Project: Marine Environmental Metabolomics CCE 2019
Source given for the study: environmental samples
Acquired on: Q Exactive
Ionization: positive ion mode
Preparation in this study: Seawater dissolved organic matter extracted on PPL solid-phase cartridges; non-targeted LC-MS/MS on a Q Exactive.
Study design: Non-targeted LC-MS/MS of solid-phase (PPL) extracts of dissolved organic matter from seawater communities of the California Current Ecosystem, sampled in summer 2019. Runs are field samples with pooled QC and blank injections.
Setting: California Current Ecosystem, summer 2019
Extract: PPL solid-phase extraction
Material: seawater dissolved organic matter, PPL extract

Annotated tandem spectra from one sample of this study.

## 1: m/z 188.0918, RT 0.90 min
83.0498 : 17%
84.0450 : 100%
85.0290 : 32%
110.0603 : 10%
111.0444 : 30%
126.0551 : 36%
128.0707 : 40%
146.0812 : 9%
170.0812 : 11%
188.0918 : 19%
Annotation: The ion is C8H14NO4+. Class: Organooxygen compounds. Estimated probability 1.00.
Peak assignments: 83.0498 C5H7O+; 84.0450 C4H6NO+; 85.0290 C4H5O2+; 110.0603 C6H8NO+ (C2H6O3 lost); 111.0444 C6H7O2+ (C2H7NO2 lost); 126.0551 C6H8NO2+ (C2H6O2 lost); 128.0707 C6H10NO2+ (C2H4O2 lost); 146.0812 C6H12NO3+ (C2H2O lost); 170.0812 C8H12NO3+ (H2O lost); 188.0918 C8H14NO4+ (precursor)

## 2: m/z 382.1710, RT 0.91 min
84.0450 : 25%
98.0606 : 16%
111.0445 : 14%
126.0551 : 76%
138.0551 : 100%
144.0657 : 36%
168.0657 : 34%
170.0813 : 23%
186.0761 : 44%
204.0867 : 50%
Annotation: Likely formula C15H27NO10 ([M+H]+, ion C15H28NO10+). Estimated probability 0.96.
Peak assignments: 84.0450 C4H6NO+; 98.0606 C5H8NO+; 111.0445 C6H7O2+; 126.0551 C6H8NO2+; 138.0551 C7H8NO2+; 144.0657 C6H10NO3+; 168.0657 C8H10NO3+; 170.0813 C8H12NO3+; 186.0761 C8H12NO4+; 204.0867 C8H14NO5+

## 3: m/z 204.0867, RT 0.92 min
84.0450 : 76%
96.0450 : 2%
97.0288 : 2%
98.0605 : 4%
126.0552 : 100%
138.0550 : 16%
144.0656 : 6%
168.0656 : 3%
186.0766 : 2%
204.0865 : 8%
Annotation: The ion is C8H14NO5+. Possibly formed in the source. Estimated probability 1.00.
Peak assignments: 84.0450 C4H6NO+; 126.0552 C6H8NO2+ (C2H6O3 lost); 138.0550 C7H8NO2+ (CH6O3 lost); 144.0656 C6H10NO3+ (C2H4O2 lost); 204.0865 C8H14NO5+ (precursor)

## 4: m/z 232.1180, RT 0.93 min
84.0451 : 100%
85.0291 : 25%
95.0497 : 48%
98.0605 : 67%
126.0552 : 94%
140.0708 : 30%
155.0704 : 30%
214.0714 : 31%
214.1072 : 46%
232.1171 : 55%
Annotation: The ion is C10H18NO5+. Estimated probability 1.00.
Peak assignments: 84.0451 C4H6NO+; 85.0291 C4H5O2+; 95.0497 C6H7O+; 98.0605 C5H8NO+; 126.0552 C6H8NO2+; 140.0708 C7H10NO2+ (C3H8O3 lost); 155.0704 C8H11O3+ (C2H7NO2 lost); 214.1072 C10H16NO4+ (H2O lost); 232.1171 C10H18NO5+ (precursor)

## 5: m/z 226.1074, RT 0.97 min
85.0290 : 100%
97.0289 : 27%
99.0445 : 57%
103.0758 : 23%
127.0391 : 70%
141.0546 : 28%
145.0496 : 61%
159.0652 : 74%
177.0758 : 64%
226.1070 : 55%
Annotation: Level 4: C11H15NO4 | [M+H]+.
Peak assignments: 85.0290 C4H5O2+; 97.0289 C5H5O2+; 99.0445 C5H7O2+; 103.0758 C5H11O2+; 127.0391 C6H7O3+ (C5H9NO lost); 141.0546 C7H9O3+ (C4H7NO lost); 145.0496 C6H9O4+ (C5H7N lost); 159.0652 C7H11O4+ (C4H5N lost); 226.1070 C11H16NO4+ (precursor)
